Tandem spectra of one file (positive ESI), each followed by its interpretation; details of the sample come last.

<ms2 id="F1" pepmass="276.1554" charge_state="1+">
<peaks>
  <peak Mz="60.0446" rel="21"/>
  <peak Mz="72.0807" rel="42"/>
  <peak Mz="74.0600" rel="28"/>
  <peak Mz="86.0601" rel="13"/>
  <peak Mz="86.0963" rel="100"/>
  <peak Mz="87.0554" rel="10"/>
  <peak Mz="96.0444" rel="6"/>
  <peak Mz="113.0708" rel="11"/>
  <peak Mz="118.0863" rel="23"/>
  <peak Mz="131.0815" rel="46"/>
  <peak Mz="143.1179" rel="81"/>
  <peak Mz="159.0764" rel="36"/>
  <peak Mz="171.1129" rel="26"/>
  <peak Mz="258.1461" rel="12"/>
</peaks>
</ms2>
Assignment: Ion C11H22N3O5+, likely [M+H]+ of C11H21N3O5; structure open. RT 1.1 min.
Annotated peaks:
m/z 171.1129 C8H15N2O2+
m/z 159.0764 C6H11N2O3+
m/z 143.1179 C7H15N2O+
m/z 131.0815 C5H11N2O2+
m/z 118.0863 C5H12NO2+
m/z 113.0708 C5H9N2O+
m/z 96.0444 C5H6NO+
m/z 87.0554 C3H7N2O+
m/z 86.0963 C5H12N+
m/z 86.0601 C4H8NO+
m/z 74.0600 C3H8NO+
m/z 72.0807 C4H10N+
m/z 60.0446 C2H6NO+
Candidates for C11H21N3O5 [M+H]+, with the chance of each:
Gly-Thr-Val, CC(C)C(NC(=O)C(NC(=O)CN)C(C)O)C(=O)O: 0.29
Ser-Ala-Val, CC(NC(=O)C(N)CO)C(=O)NC(C(=O)O)C(C)C: 0.13
Ala-Ser-Val, CC(N)C(=O)NC(CO)C(=O)NC(C(=O)O)C(C)C: 0.03
other: 0.55

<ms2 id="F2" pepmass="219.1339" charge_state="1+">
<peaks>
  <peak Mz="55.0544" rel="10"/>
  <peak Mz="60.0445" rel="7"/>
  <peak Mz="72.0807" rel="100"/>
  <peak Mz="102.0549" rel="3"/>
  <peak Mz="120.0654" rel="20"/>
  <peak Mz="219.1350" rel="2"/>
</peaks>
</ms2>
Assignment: Ion C9H19N2O4+, likely [M+H]+ of C9H18N2O4; structure open. RT 1.2 min.
Annotated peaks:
m/z 219.1350 C9H19N2O4+ precursor
m/z 120.0654 C4H10NO3+
m/z 72.0807 C4H10N+
m/z 60.0445 C2H6NO+
m/z 55.0544 C4H7+
Candidates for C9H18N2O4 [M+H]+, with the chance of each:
valylthreonine, CC(C)C(N)C(=O)NC(C(=O)O)C(C)O: 0.08
CC(C)C(N)C(=O)NC(CCO)C(=O)O (in silico): 0.06
COC(=O)C(CO)NC(=O)C(N)C(C)C: 0.04
other: 0.82

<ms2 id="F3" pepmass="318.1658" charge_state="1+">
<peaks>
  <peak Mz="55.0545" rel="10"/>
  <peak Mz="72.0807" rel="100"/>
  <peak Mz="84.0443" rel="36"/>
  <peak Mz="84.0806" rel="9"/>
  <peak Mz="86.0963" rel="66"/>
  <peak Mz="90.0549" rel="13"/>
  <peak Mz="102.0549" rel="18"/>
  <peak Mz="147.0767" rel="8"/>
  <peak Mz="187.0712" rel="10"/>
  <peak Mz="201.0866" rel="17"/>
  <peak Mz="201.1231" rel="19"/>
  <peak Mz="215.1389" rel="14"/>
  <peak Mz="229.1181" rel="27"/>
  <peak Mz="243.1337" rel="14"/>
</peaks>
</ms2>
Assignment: Ion C13H24N3O6+, likely [M+H]+ of C13H23N3O6; structure open. RT 1.2 min.
Annotated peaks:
m/z 243.1337 C11H19N2O4+
m/z 229.1181 C10H17N2O4+
m/z 215.1389 C10H19N2O3+
m/z 201.1231 C9H17N2O3+
m/z 201.0866 C8H13N2O4+
m/z 187.0712 C7H11N2O4+
m/z 147.0767 C5H11N2O3+
m/z 102.0549 C4H8NO2+
m/z 90.0549 C3H8NO2+
m/z 86.0963 C5H12N+
m/z 84.0806 C5H10N+
m/z 84.0443 C4H6NO+
m/z 72.0807 C4H10N+
m/z 55.0545 C4H7+

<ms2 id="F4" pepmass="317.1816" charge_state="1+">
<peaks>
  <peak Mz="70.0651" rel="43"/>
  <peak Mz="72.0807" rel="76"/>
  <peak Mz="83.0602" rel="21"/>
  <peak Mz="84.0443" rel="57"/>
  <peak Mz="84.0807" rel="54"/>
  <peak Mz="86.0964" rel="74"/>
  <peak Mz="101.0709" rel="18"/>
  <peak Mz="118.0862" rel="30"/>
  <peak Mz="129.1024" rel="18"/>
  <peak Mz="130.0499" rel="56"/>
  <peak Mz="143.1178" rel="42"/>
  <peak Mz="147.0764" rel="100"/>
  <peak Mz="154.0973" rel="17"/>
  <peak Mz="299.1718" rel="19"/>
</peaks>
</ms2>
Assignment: Ion C13H25N4O5+, likely [M+H]+ of C13H24N4O5; structure open. RT 1.2 min.
Annotated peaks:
m/z 299.1718 C13H23N4O4+
m/z 154.0973 C7H12N3O+
m/z 147.0764 C5H11N2O3+
m/z 143.1178 C7H15N2O+
m/z 130.0499 C5H8NO3+
m/z 129.1024 C6H13N2O+
m/z 118.0862 C5H12NO2+
m/z 101.0709 C4H9N2O+
m/z 86.0964 C5H12N+
m/z 84.0807 C5H10N+
m/z 84.0443 C4H6NO+
m/z 83.0602 C4H7N2+
m/z 72.0807 C4H10N+
m/z 70.0651 C4H8N+
Candidates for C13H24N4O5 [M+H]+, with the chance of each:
Gly-Ile-Gln, CCC(C)C(NC(=O)CN)C(=O)NC(CCC(N)=O)C(=O)O: 0.09
Gly-Leu-Gln, CC(C)CC(NC(=O)CN)C(=O)NC(CCC(N)=O)C(=O)O: 0.05
Leu-Ala-Asn, CC(C)CC(N)C(=O)NC(C)C(=O)NC(CC(N)=O)C(=O)O: 0.04
other: 0.82

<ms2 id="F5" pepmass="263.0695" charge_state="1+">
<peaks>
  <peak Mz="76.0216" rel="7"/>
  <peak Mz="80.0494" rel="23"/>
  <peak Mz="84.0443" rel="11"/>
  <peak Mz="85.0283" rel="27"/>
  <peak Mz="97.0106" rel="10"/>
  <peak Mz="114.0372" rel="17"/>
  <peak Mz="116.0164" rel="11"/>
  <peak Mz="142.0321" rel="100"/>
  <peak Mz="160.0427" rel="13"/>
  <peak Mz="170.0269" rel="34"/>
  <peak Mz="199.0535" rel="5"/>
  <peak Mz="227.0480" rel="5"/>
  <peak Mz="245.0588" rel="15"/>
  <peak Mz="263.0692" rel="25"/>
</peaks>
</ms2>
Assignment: Ion formula C9H15N2O5S+; adduct and structure open. Likely class: Carboxylic acids and derivatives. RT 1.2 min.
Annotated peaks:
m/z 263.0692 C9H15N2O5S+ precursor
m/z 245.0588 C9H13N2O4S+
m/z 227.0480 C9H11N2O3S+
m/z 199.0535 C8H11N2O2S+
m/z 170.0269 C7H8NO2S+
m/z 160.0427 C6H10NO2S+
m/z 142.0321 C6H8NOS+
m/z 116.0164 C4H6NOS+
m/z 114.0372 C5H8NS+
m/z 97.0106 C5H5S+
m/z 85.0283 C4H5O2+
m/z 84.0443 C4H6NO+
m/z 80.0494 C5H6N+
m/z 76.0216 C2H6NS+
Candidates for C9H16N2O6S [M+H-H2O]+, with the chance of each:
O=C(O)CCC(O)NC(CS)C(=O)NCC(=O)O (in silico): 0.16
other: 0.84

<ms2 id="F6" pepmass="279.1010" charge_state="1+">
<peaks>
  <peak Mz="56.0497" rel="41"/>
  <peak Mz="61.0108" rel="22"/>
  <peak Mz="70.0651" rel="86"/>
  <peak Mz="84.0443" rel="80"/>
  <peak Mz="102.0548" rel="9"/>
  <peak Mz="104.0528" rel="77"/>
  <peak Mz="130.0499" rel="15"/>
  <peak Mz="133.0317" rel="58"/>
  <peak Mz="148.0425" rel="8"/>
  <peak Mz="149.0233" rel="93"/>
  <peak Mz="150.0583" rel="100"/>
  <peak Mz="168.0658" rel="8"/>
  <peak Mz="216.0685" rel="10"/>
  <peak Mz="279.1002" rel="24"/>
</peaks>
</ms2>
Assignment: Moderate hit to gamma-Glutamylmethionine, CSCCC(NC(=O)CCC(N)C(=O)O)C(=O)O; C10H18N2O5S as [M+H]+. The formula is firmer than the structure. RT 1.2 min.
Annotated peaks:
m/z 279.1002 C10H19N2O5S+ precursor
m/z 216.0685 C9H14NO3S+
m/z 168.0658 C8H10NO3+
m/z 150.0583 C5H12NO2S+
m/z 133.0317 C5H9O2S+
m/z 130.0499 C5H8NO3+
m/z 104.0528 C4H10NS+
m/z 102.0548 C4H8NO2+
m/z 84.0443 C4H6NO+
m/z 61.0108 C2H5S+
m/z 56.0497 C3H6N+

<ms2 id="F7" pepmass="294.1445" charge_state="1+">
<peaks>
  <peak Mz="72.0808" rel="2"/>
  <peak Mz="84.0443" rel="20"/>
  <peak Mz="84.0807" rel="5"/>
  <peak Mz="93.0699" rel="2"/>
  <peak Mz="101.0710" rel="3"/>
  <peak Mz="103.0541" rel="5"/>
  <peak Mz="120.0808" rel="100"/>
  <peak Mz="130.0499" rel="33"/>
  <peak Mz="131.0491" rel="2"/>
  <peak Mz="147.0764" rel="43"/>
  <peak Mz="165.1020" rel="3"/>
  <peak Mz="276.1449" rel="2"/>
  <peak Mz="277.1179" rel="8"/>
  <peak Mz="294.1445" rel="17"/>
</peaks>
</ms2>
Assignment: Level 3: C14H19N3O4 | [M+H]+ | Phe-Gln or isomer | NC(=O)CCC(NC(=O)C(N)Cc1ccccc1)C(=O)O. RT 1.2 min.
Annotated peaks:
m/z 294.1445 C14H20N3O4+ precursor
m/z 277.1179 C14H17N2O4+
m/z 165.1020 C9H13N2O+
m/z 147.0764 C5H11N2O3+
m/z 131.0491 C9H7O+
m/z 130.0499 C5H8NO3+
m/z 120.0808 C8H10N+
m/z 101.0710 C4H9N2O+
m/z 84.0807 C5H10N+
m/z 84.0443 C4H6NO+

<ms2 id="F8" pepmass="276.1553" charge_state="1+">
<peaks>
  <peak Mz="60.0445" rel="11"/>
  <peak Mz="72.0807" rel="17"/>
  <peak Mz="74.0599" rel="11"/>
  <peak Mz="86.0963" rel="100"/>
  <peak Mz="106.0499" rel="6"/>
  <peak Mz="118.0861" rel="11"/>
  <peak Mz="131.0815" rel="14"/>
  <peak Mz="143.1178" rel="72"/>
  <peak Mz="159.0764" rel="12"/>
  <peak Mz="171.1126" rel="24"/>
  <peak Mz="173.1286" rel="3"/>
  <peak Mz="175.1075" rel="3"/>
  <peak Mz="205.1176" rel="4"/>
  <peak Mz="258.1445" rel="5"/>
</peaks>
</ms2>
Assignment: Ion C11H22N3O5+, likely [M+H]+ of C11H21N3O5; structure open. RT 1.2 min.
Annotated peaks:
m/z 258.1445 C11H20N3O4+
m/z 171.1126 C8H15N2O2+
m/z 159.0764 C6H11N2O3+
m/z 143.1178 C7H15N2O+
m/z 131.0815 C5H11N2O2+
m/z 118.0861 C5H12NO2+
m/z 106.0499 C3H8NO3+
m/z 86.0963 C5H12N+
m/z 74.0599 C3H8NO+
m/z 72.0807 C4H10N+
m/z 60.0445 C2H6NO+
Candidates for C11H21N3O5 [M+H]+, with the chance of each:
Gly-Leu-Ser, CC(C)CC(NC(=O)CN)C(=O)NC(CO)C(=O)O: 0.15
other: 0.85

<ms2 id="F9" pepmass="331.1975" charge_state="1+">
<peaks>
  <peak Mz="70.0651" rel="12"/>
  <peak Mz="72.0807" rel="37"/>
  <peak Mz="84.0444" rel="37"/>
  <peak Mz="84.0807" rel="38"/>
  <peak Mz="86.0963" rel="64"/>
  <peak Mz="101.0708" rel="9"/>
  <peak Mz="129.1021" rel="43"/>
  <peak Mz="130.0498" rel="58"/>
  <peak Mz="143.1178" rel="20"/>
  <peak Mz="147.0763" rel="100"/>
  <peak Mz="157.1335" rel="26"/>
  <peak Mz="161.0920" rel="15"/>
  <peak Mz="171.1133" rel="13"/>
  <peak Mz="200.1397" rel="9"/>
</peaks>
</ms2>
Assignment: Ion C14H27N4O5+, likely [M+H]+ of C14H26N4O5; structure open. RT 1.2 min.
Annotated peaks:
m/z 200.1397 C9H18N3O2+
m/z 171.1133 C8H15N2O2+
m/z 161.0920 C6H13N2O3+
m/z 157.1335 C8H17N2O+
m/z 147.0763 C5H11N2O3+
m/z 143.1178 C7H15N2O+
m/z 130.0498 C5H8NO3+
m/z 129.1021 C6H13N2O+
m/z 101.0708 C4H9N2O+
m/z 86.0963 C5H12N+
m/z 84.0807 C5H10N+
m/z 84.0444 C4H6NO+
m/z 72.0807 C4H10N+
m/z 70.0651 C4H8N+
Candidates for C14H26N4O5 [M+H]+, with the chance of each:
Ala-Leu-Gln, CC(C)CC(NC(=O)C(C)N)C(=O)NC(CCC(N)=O)C(=O)O: 0.10
Ile-Ala-Gln, CCC(C)C(N)C(=O)NC(C)C(=O)NC(CCC(N)=O)C(=O)O: 0.06
Leu-Ala-Gln, CC(C)CC(N)C(=O)NC(C)C(=O)NC(CCC(N)=O)C(=O)O: 0.05
Ala-Ile-Gln, CCC(C)C(NC(=O)C(C)N)C(=O)NC(CCC(N)=O)C(=O)O: 0.05
other: 0.74

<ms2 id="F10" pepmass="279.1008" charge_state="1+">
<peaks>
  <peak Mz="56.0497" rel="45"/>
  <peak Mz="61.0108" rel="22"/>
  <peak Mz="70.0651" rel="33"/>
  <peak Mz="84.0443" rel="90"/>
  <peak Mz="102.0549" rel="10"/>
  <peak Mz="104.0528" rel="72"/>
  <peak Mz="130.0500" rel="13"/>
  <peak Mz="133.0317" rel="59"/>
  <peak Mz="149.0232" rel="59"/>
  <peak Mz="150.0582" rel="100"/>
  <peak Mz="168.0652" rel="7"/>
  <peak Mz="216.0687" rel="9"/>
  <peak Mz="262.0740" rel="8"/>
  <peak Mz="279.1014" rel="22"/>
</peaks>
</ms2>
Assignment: [M+H]+ of gamma-Glutamylmethionine (C10H18N2O5S); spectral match. CSCCC(NC(=O)CCC(N)C(=O)O)C(=O)O. RT 1.2 min.
Annotated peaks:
m/z 279.1014 C10H19N2O5S+ precursor
m/z 262.0740 C10H16NO5S+
m/z 216.0687 C9H14NO3S+
m/z 168.0652 C8H10NO3+
m/z 150.0582 C5H12NO2S+ (piece *NC(CCSC)C(=O)O)
m/z 133.0317 C5H9O2S+ (piece *C(CCSC)C(=O)O)
m/z 130.0500 C5H8NO3+ (piece *C(=O)CCC(N)C(=O)O)
m/z 104.0528 C4H10NS+
m/z 102.0549 C4H8NO2+ (piece *CCC(N)C(=O)O)
m/z 84.0443 C4H6NO+
m/z 61.0108 C2H5S+
m/z 56.0497 C3H6N+

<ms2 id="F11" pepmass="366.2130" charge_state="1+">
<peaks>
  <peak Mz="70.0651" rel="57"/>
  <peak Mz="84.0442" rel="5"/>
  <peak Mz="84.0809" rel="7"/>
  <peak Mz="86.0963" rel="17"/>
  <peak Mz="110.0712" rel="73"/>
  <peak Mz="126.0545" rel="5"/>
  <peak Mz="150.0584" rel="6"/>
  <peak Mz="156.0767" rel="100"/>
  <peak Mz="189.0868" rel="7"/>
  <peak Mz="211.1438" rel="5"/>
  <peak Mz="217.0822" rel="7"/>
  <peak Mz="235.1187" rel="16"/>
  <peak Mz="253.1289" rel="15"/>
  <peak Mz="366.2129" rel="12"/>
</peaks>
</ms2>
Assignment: Ion C17H28N5O4+, likely [M+H]+ of C17H27N5O4; structure open. RT 1.2 min.
Annotated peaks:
m/z 366.2129 C17H28N5O4+ precursor
m/z 253.1289 C11H17N4O3+
m/z 235.1187 C11H15N4O2+
m/z 211.1438 C11H19N2O2+
m/z 189.0868 C7H13N2O4+
m/z 156.0767 C6H10N3O2+
m/z 126.0545 C6H8NO2+
m/z 110.0712 C5H8N3+
m/z 86.0963 C5H12N+
m/z 84.0809 C5H10N+
m/z 84.0442 C4H6NO+
m/z 70.0651 C4H8N+
Candidates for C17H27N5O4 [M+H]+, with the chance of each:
CC(C)CC(N)C(=O)N1CCCC1C(=O)NC(Cc1cnc[nH]1)C(=O)O: 0.49
CCC(C)C(N)C(=O)N1CCCC1C(=O)NC(Cc1cnc[nH]1)C(=O)O: 0.06
other: 0.45

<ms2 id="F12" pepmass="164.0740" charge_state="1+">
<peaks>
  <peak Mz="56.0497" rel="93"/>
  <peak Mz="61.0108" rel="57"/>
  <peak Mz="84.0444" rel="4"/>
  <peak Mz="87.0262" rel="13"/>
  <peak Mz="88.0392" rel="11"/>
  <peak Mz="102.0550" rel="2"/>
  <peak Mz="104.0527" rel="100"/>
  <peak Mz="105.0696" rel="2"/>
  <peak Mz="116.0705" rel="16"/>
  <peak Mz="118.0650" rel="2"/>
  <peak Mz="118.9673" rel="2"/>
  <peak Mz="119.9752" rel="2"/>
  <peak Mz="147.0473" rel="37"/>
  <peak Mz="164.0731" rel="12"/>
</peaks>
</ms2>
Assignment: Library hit: Methionine methyl ester; C6H13NO2S; [M+H]+; COC(=O)C(N)CCSC. RT 1.3 min.
Annotated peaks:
m/z 164.0731 C6H14NO2S+ precursor
m/z 147.0473 C6H11O2S+
m/z 116.0705 C5H10NO2+
m/z 104.0527 C4H10NS+
m/z 88.0392 C3H6NO2+
m/z 87.0262 C4H7S+
m/z 84.0444 C4H6NO+
m/z 61.0108 C2H5S+
m/z 56.0497 C3H6N+

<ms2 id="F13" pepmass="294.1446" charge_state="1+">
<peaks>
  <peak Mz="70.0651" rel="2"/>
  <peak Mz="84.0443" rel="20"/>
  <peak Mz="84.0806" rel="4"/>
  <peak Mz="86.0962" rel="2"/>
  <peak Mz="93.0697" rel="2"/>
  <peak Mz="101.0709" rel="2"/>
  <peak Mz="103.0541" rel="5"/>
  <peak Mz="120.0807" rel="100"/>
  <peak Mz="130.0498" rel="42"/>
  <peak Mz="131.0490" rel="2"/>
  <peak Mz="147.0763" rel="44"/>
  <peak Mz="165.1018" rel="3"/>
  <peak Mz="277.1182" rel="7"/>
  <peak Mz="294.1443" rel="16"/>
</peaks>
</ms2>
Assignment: C14H19N3O4, [M+H]+: Phe-Gln or an isomer (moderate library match). NC(=O)CCC(NC(=O)C(N)Cc1ccccc1)C(=O)O. RT 1.3 min.
Annotated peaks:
m/z 294.1443 C14H20N3O4+ precursor
m/z 277.1182 C14H17N2O4+
m/z 165.1018 C9H13N2O+
m/z 147.0763 C5H11N2O3+
m/z 131.0490 C9H7O+
m/z 130.0498 C5H8NO3+
m/z 120.0807 C8H10N+
m/z 101.0709 C4H9N2O+
m/z 86.0962 C5H12N+
m/z 84.0806 C5H10N+
m/z 84.0443 C4H6NO+

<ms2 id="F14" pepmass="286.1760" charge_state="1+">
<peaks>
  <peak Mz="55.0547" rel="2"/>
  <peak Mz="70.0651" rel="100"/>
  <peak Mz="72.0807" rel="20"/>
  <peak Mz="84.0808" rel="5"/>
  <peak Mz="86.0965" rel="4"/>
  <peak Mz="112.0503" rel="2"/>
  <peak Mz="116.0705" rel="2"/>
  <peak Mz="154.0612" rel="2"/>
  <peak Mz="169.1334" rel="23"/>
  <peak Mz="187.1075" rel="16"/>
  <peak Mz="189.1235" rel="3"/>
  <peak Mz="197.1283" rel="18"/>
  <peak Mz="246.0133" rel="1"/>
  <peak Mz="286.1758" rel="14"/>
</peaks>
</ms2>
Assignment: Ion C13H24N3O4+, likely [M+H]+ of C13H23N3O4; structure open. RT 1.3 min.
Annotated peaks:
m/z 286.1758 C13H24N3O4+ precursor
m/z 197.1283 C10H17N2O2+
m/z 187.1075 C8H15N2O3+
m/z 169.1334 C9H17N2O+
m/z 84.0808 C5H10N+
m/z 72.0807 C4H10N+
m/z 70.0651 C4H8N+

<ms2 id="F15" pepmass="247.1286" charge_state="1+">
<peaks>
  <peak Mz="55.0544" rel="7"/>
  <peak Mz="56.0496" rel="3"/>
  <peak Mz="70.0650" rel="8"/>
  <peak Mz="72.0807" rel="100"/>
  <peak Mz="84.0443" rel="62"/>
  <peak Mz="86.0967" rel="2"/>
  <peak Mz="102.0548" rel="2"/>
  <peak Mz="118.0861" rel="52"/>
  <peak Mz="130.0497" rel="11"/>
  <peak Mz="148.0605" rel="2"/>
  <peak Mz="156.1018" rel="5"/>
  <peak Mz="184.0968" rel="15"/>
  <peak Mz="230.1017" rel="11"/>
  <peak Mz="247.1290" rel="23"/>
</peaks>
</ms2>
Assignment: Ion formula C10H19N2O5+; adduct and structure open. May be an in-source fragment. RT 1.3 min.
Annotated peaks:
m/z 247.1290 C10H19N2O5+ precursor
m/z 230.1017 C10H16NO5+
m/z 184.0968 C9H14NO3+
m/z 156.1018 C8H14NO2+
m/z 130.0497 C5H8NO3+
m/z 118.0861 C5H12NO2+
m/z 84.0443 C4H6NO+
m/z 72.0807 C4H10N+
m/z 70.0650 C4H8N+
m/z 55.0544 C4H7+

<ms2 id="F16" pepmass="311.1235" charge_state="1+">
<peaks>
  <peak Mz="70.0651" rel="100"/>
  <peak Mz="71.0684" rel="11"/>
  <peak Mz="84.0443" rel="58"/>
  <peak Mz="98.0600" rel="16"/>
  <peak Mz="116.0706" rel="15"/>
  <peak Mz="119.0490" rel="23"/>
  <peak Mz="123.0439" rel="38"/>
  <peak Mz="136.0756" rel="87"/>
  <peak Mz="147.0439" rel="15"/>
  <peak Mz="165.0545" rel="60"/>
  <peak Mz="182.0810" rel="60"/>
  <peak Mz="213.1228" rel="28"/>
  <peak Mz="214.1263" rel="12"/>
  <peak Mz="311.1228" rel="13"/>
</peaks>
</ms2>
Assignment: [M+H]+ of C14H18N2O6: Glutamyltyrosine, NC(CCC(=O)NC(Cc1ccc(O)cc1)C(=O)O)C(=O)O. RT 1.3 min.
Annotated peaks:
m/z 311.1228 C14H19N2O6+ precursor
m/z 213.1228 C10H17N2O3+
m/z 182.0810 C9H12NO3+ (piece *NC(Cc1ccc(O)cc1)C(=O)O)
m/z 165.0545 C9H9O3+ (piece *C(Cc1ccc(O)cc1)C(=O)O)
m/z 147.0439 C9H7O2+
m/z 136.0756 C8H10NO+ tyrosine immonium
m/z 123.0439 C7H7O2+
m/z 119.0490 C8H7O+
m/z 116.0706 C5H10NO2+
m/z 98.0600 C5H8NO+
m/z 84.0443 C4H6NO+
m/z 70.0651 C4H8N+
Candidates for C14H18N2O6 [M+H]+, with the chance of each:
Glutamyltyrosine, NC(CCC(=O)NC(Cc1ccc(O)cc1)C(=O)O)C(=O)O: 0.95
other: 0.05

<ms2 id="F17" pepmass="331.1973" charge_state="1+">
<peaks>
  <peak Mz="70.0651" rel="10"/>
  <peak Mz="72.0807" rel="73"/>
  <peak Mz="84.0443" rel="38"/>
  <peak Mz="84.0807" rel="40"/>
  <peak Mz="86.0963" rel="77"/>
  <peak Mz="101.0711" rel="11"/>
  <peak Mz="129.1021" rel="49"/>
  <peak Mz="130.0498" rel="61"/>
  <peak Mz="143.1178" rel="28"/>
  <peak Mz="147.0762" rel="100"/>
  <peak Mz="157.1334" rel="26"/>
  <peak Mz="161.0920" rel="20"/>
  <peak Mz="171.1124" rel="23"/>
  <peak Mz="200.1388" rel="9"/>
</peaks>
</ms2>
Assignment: Ion C14H27N4O5+, likely [M+H]+ of C14H26N4O5; structure open. RT 1.3 min.
Annotated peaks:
m/z 200.1388 C9H18N3O2+
m/z 171.1124 C8H15N2O2+
m/z 161.0920 C6H13N2O3+
m/z 157.1334 C8H17N2O+
m/z 147.0762 C5H11N2O3+
m/z 143.1178 C7H15N2O+
m/z 130.0498 C5H8NO3+
m/z 129.1021 C6H13N2O+
m/z 101.0711 C4H9N2O+
m/z 86.0963 C5H12N+
m/z 84.0807 C5H10N+
m/z 84.0443 C4H6NO+
m/z 72.0807 C4H10N+
m/z 70.0651 C4H8N+
Candidates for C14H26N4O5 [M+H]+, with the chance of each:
Ala-Leu-Gln, CC(C)CC(NC(=O)C(C)N)C(=O)NC(CCC(N)=O)C(=O)O: 0.10
Ile-Ala-Gln, CCC(C)C(N)C(=O)NC(C)C(=O)NC(CCC(N)=O)C(=O)O: 0.06
Leu-Ala-Gln, CC(C)CC(N)C(=O)NC(C)C(=O)NC(CCC(N)=O)C(=O)O: 0.05
Ala-Ile-Gln, CCC(C)C(NC(=O)C(C)N)C(=O)NC(CCC(N)=O)C(=O)O: 0.05
other: 0.74

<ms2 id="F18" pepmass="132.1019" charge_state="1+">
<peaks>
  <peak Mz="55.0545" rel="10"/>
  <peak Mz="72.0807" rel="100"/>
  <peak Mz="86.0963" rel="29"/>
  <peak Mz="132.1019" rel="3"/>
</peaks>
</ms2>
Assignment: Ion C6H14NO2+, likely [M+H]+ of C6H13NO2; structure open. RT 1.3 min.
Annotated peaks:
m/z 132.1019 C6H14NO2+ precursor
m/z 86.0963 C5H12N+
m/z 72.0807 C4H10N+
m/z 55.0545 C4H7+
Candidates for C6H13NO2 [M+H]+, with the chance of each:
Valine methyl ester, COC(=O)C(N)C(C)C: 0.46
beta-Homovaline, CC(C)C(N)CC(=O)O: 0.04
other: 0.50

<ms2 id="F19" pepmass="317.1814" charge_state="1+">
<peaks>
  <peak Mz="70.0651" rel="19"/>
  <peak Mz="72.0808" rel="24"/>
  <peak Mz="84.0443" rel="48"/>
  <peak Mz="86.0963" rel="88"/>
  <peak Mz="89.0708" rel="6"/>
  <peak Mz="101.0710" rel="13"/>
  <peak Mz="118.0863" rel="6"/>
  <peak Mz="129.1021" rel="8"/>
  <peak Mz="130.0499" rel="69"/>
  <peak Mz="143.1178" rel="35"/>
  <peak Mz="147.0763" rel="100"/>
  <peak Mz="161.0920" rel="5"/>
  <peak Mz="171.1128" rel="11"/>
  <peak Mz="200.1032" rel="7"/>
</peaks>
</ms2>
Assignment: Ion C13H25N4O5+, likely [M+H]+ of C13H24N4O5; structure open. RT 1.3 min.
Annotated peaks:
m/z 200.1032 C8H14N3O3+
m/z 171.1128 C8H15N2O2+
m/z 161.0920 C6H13N2O3+
m/z 147.0763 C5H11N2O3+
m/z 143.1178 C7H15N2O+
m/z 130.0499 C5H8NO3+
m/z 129.1021 C6H13N2O+
m/z 118.0863 C5H12NO2+
m/z 101.0710 C4H9N2O+
m/z 89.0708 C3H9N2O+
m/z 86.0963 C5H12N+
m/z 84.0443 C4H6NO+
m/z 72.0808 C4H10N+
m/z 70.0651 C4H8N+
Candidates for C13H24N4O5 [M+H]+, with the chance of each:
Gly-Leu-Gln, CC(C)CC(NC(=O)CN)C(=O)NC(CCC(N)=O)C(=O)O: 0.17
Gly-Ile-Gln, CCC(C)C(NC(=O)CN)C(=O)NC(CCC(N)=O)C(=O)O: 0.12
other: 0.71

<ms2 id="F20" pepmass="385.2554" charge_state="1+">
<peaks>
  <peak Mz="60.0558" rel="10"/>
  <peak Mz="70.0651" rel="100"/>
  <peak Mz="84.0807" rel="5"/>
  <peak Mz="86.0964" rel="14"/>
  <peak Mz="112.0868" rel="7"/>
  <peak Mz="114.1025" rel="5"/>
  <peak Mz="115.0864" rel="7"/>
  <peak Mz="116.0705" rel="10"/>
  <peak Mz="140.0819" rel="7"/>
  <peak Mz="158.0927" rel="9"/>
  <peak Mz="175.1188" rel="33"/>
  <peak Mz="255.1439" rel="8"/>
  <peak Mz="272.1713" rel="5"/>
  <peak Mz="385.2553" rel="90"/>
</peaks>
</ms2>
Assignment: Ion C17H33N6O4+, likely [M+H]+ of C17H32N6O4; structure open. RT 1.3 min.
Annotated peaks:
m/z 385.2553 C17H33N6O4+ precursor
m/z 272.1713 C11H22N5O3+
m/z 255.1439 C11H19N4O3+
m/z 175.1188 C6H15N4O2+
m/z 158.0927 C6H12N3O2+
m/z 140.0819 C6H10N3O+
m/z 116.0705 C5H10NO2+
m/z 115.0864 C5H11N2O+
m/z 114.1025 C5H12N3+
m/z 112.0868 C5H10N3+
m/z 86.0964 C5H12N+
m/z 84.0807 C5H10N+
m/z 70.0651 C4H8N+
Candidates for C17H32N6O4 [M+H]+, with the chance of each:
leucylprolylarginine, CC(C)CC(N)C(=O)N1CCCC1C(=O)NC(CCCN=C(N)N)C(=O)O: 0.18
Ile-Pro-Arg, CCC(C)C(N)C(=O)N1CCCC1C(=O)NC(CCCN=C(N)N)C(=O)O: 0.12
other: 0.70

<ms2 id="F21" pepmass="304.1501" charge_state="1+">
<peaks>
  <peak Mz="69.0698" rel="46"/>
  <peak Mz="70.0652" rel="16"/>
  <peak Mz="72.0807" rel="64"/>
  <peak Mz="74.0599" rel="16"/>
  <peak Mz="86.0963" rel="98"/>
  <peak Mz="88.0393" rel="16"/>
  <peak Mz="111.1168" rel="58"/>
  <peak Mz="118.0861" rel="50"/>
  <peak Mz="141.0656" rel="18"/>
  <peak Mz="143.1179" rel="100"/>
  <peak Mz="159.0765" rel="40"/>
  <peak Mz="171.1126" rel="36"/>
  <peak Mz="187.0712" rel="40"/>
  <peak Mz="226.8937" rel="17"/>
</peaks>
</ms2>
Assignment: Ion C12H22N3O6+, likely [M+H]+ of C12H21N3O6; structure open. RT 1.3 min.
Annotated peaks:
m/z 187.0712 C7H11N2O4+
m/z 171.1126 C8H15N2O2+
m/z 159.0765 C6H11N2O3+
m/z 143.1179 C7H15N2O+
m/z 141.0656 C6H9N2O2+
m/z 118.0861 C5H12NO2+
m/z 111.1168 C8H15+
m/z 88.0393 C3H6NO2+
m/z 86.0963 C5H12N+
m/z 74.0599 C3H8NO+
m/z 72.0807 C4H10N+
m/z 70.0652 C4H8N+
m/z 69.0698 C5H9+

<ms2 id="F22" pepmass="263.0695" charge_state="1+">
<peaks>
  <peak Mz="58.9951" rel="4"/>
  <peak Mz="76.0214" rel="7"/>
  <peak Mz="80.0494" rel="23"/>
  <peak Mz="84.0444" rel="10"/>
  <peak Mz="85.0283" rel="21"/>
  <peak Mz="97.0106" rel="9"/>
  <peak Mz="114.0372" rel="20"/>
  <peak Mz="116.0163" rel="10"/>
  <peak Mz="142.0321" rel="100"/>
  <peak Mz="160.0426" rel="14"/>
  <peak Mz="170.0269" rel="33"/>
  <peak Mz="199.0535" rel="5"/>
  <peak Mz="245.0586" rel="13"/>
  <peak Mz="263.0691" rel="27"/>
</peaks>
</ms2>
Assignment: Ion formula C9H15N2O5S+; adduct and structure open. Likely class: Carboxylic acids and derivatives. RT 1.3 min.
Annotated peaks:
m/z 263.0691 C9H15N2O5S+ precursor
m/z 245.0586 C9H13N2O4S+
m/z 199.0535 C8H11N2O2S+
m/z 170.0269 C7H8NO2S+
m/z 160.0426 C6H10NO2S+
m/z 142.0321 C6H8NOS+
m/z 116.0163 C4H6NOS+
m/z 114.0372 C5H8NS+
m/z 97.0106 C5H5S+
m/z 85.0283 C4H5O2+
m/z 84.0444 C4H6NO+
m/z 80.0494 C5H6N+
m/z 76.0214 C2H6NS+
m/z 58.9951 C2H3S+
Candidates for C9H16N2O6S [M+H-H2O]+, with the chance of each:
O=C(O)CCC(O)NC(CS)C(=O)NCC(=O)O (in silico): 0.16
other: 0.84

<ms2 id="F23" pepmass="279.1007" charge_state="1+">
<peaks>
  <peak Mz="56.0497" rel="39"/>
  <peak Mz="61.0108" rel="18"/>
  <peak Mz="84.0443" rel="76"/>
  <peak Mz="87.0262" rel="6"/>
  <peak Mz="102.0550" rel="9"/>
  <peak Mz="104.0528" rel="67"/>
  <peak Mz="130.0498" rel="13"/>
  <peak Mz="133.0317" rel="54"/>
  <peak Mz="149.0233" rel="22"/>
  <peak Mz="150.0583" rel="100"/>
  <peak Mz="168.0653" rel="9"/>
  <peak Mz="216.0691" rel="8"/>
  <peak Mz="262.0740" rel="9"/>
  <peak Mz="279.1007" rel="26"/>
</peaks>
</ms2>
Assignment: [M+H]+ of gamma-Glutamylmethionine (C10H18N2O5S); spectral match. CSCCC(NC(=O)CCC(N)C(=O)O)C(=O)O No standard was run, so an isomer is possible. RT 1.3 min.
Annotated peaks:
m/z 279.1007 C10H19N2O5S+ precursor
m/z 262.0740 C10H16NO5S+
m/z 216.0691 C9H14NO3S+
m/z 168.0653 C8H10NO3+
m/z 150.0583 C5H12NO2S+ (piece *NC(CCSC)C(=O)O)
m/z 133.0317 C5H9O2S+ (piece *C(CCSC)C(=O)O)
m/z 130.0498 C5H8NO3+ (piece *C(=O)CCC(N)C(=O)O)
m/z 104.0528 C4H10NS+
m/z 102.0550 C4H8NO2+ (piece *CCC(N)C(=O)O)
m/z 87.0262 C4H7S+
m/z 84.0443 C4H6NO+
m/z 61.0108 C2H5S+
m/z 56.0497 C3H6N+

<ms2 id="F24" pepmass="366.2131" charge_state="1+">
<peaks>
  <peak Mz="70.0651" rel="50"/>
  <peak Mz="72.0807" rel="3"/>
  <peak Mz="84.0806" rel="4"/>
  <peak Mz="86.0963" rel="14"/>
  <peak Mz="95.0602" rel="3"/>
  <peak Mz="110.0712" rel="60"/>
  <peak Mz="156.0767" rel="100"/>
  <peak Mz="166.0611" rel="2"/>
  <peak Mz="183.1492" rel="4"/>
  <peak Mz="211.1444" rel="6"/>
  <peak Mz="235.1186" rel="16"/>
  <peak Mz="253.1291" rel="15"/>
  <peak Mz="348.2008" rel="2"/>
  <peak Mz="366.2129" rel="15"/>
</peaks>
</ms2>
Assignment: Ion C17H28N5O4+, likely [M+H]+ of C17H27N5O4; structure open. RT 1.3 min.
Annotated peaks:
m/z 366.2129 C17H28N5O4+ precursor
m/z 253.1291 C11H17N4O3+
m/z 235.1186 C11H15N4O2+
m/z 211.1444 C11H19N2O2+
m/z 183.1492 C10H19N2O+
m/z 156.0767 C6H10N3O2+
m/z 110.0712 C5H8N3+
m/z 86.0963 C5H12N+
m/z 70.0651 C4H8N+
Candidates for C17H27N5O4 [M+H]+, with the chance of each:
CC(C)CC(N)C(=O)N1CCCC1C(=O)NC(Cc1cnc[nH]1)C(=O)O: 0.49
CCC(C)C(N)C(=O)N1CCCC1C(=O)NC(Cc1cnc[nH]1)C(=O)O: 0.06
other: 0.45

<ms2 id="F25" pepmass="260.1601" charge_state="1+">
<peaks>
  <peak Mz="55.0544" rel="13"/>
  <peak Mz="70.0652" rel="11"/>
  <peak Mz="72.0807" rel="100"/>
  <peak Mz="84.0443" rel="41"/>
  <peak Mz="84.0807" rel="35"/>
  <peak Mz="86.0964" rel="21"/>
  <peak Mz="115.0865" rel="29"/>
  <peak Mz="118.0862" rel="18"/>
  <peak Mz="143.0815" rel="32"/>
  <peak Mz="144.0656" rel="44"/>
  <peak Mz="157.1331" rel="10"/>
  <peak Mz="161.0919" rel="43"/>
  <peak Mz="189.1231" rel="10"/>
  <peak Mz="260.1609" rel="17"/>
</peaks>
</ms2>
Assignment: Ion C11H22N3O4+, likely [M+H]+ of C11H21N3O4; structure open. RT 1.3 min.
Annotated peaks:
m/z 260.1609 C11H22N3O4+ precursor
m/z 189.1231 C8H17N2O3+
m/z 161.0919 C6H13N2O3+
m/z 157.1331 C8H17N2O+
m/z 144.0656 C6H10NO3+
m/z 143.0815 C6H11N2O2+
m/z 118.0862 C5H12NO2+
m/z 115.0865 C5H11N2O+
m/z 86.0964 C5H12N+
m/z 84.0807 C5H10N+
m/z 84.0443 C4H6NO+
m/z 72.0807 C4H10N+
m/z 70.0652 C4H8N+
m/z 55.0544 C4H7+
Candidates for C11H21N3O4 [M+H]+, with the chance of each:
COC(=O)C(CCC(N)=O)NC(=O)C(N)C(C)C (in silico): 0.14
other: 0.86

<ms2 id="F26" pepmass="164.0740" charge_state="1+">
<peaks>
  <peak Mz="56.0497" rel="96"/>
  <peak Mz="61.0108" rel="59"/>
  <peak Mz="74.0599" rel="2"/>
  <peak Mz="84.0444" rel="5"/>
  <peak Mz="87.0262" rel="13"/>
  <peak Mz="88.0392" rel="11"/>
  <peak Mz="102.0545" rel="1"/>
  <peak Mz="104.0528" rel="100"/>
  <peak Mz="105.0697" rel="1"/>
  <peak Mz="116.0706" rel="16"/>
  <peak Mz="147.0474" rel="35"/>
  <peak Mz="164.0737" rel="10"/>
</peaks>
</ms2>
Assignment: Putatively Methionine methyl ester (C6H13NO2S, [M+H]+): COC(=O)C(N)CCSC. RT 1.3 min.
Annotated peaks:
m/z 164.0737 C6H14NO2S+ precursor
m/z 147.0474 C6H11O2S+
m/z 116.0706 C5H10NO2+
m/z 104.0528 C4H10NS+
m/z 88.0392 C3H6NO2+
m/z 87.0262 C4H7S+
m/z 84.0444 C4H6NO+
m/z 61.0108 C2H5S+
m/z 56.0497 C3H6N+

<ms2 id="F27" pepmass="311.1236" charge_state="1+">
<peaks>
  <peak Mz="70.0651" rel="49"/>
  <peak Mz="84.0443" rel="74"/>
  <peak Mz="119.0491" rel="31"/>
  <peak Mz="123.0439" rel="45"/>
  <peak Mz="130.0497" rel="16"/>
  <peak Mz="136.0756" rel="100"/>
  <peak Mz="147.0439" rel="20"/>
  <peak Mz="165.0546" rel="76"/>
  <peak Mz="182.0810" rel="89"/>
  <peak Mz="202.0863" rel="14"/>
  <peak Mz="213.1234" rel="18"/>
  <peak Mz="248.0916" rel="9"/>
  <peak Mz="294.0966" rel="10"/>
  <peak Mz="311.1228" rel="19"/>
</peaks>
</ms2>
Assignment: [M+H]+ of C14H18N2O6. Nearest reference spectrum Glutamyltyrosine, OC(=O)C(N)CCC(=O)NC(Cc1ccc(O)cc1)C(=O)O; the fit is partial, so an isomer is as likely. RT 1.3 min.
Annotated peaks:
m/z 311.1228 C14H19N2O6+ precursor
m/z 294.0966 C14H16NO6+
m/z 248.0916 C13H14NO4+
m/z 202.0863 C12H12NO2+
m/z 182.0810 C9H12NO3+
m/z 165.0546 C9H9O3+
m/z 147.0439 C9H7O2+
m/z 136.0756 C8H10NO+
m/z 130.0497 C5H8NO3+
m/z 123.0439 C7H7O2+
m/z 119.0491 C8H7O+
m/z 84.0443 C4H6NO+

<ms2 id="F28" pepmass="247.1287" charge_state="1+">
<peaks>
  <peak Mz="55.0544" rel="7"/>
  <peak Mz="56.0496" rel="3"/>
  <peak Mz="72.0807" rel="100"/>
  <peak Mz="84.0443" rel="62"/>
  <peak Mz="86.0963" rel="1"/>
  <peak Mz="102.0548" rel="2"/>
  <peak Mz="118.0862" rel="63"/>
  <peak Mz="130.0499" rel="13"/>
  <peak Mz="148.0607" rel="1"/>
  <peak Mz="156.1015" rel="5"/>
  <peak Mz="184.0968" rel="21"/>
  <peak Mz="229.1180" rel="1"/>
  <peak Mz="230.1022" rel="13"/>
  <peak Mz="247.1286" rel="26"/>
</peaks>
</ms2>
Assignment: Ion formula C10H19N2O5+; adduct and structure open. Likely class: Carboxylic acids and derivatives. May be an in-source fragment. RT 1.3 min.
Annotated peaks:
m/z 247.1286 C10H19N2O5+ precursor
m/z 230.1022 C10H16NO5+
m/z 184.0968 C9H14NO3+
m/z 156.1015 C8H14NO2+
m/z 130.0499 C5H8NO3+
m/z 118.0862 C5H12NO2+
m/z 84.0443 C4H6NO+
m/z 72.0807 C4H10N+
m/z 55.0544 C4H7+

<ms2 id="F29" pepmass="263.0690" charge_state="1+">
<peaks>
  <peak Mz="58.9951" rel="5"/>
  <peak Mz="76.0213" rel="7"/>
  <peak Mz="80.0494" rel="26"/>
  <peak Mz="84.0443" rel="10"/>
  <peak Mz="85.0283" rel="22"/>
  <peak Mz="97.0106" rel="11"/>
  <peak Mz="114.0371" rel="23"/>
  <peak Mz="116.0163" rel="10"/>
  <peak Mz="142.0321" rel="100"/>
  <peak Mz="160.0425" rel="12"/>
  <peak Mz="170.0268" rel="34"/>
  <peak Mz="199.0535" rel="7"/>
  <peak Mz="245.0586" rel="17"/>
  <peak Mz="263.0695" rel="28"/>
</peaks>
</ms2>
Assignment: Ion formula C9H15N2O5S+; adduct and structure open. RT 1.4 min.
Annotated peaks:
m/z 263.0695 C9H15N2O5S+ precursor
m/z 245.0586 C9H13N2O4S+
m/z 199.0535 C8H11N2O2S+
m/z 170.0268 C7H8NO2S+
m/z 160.0425 C6H10NO2S+
m/z 142.0321 C6H8NOS+
m/z 116.0163 C4H6NOS+
m/z 114.0371 C5H8NS+
m/z 97.0106 C5H5S+
m/z 85.0283 C4H5O2+
m/z 84.0443 C4H6NO+
m/z 80.0494 C5H6N+
m/z 76.0213 C2H6NS+
m/z 58.9951 C2H3S+
Candidates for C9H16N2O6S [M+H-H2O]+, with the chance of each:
O=C(O)CCC(O)NC(CS)C(=O)NCC(=O)O (in silico): 0.16
other: 0.84

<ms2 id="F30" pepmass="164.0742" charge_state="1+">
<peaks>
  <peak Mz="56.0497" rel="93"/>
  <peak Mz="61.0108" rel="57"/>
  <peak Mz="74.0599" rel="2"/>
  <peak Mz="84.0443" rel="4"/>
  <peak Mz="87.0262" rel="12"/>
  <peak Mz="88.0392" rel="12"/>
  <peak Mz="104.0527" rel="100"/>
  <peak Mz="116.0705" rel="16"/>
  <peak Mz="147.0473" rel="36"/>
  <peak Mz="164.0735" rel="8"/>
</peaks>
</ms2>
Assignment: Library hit: Methionine methyl ester; C6H13NO2S; [M+H]+; COC(=O)C(N)CCSC. RT 1.4 min.
Annotated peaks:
m/z 164.0735 C6H14NO2S+ precursor
m/z 147.0473 C6H11O2S+
m/z 116.0705 C5H10NO2+
m/z 104.0527 C4H10NS+
m/z 88.0392 C3H6NO2+
m/z 87.0262 C4H7S+
m/z 84.0443 C4H6NO+
m/z 61.0108 C2H5S+
m/z 56.0497 C3H6N+

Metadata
Organism: Mus musculus
Instrument: Q Exactive
Preparation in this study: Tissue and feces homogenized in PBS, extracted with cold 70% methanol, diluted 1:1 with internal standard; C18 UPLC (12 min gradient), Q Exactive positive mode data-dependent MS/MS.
Extract: 70% methanol
Material: jejunum
Genotype: Baat knockout
Data set: BAAT knockout mouse metabolome
Keywords: Mouse, bile acid, BAAT
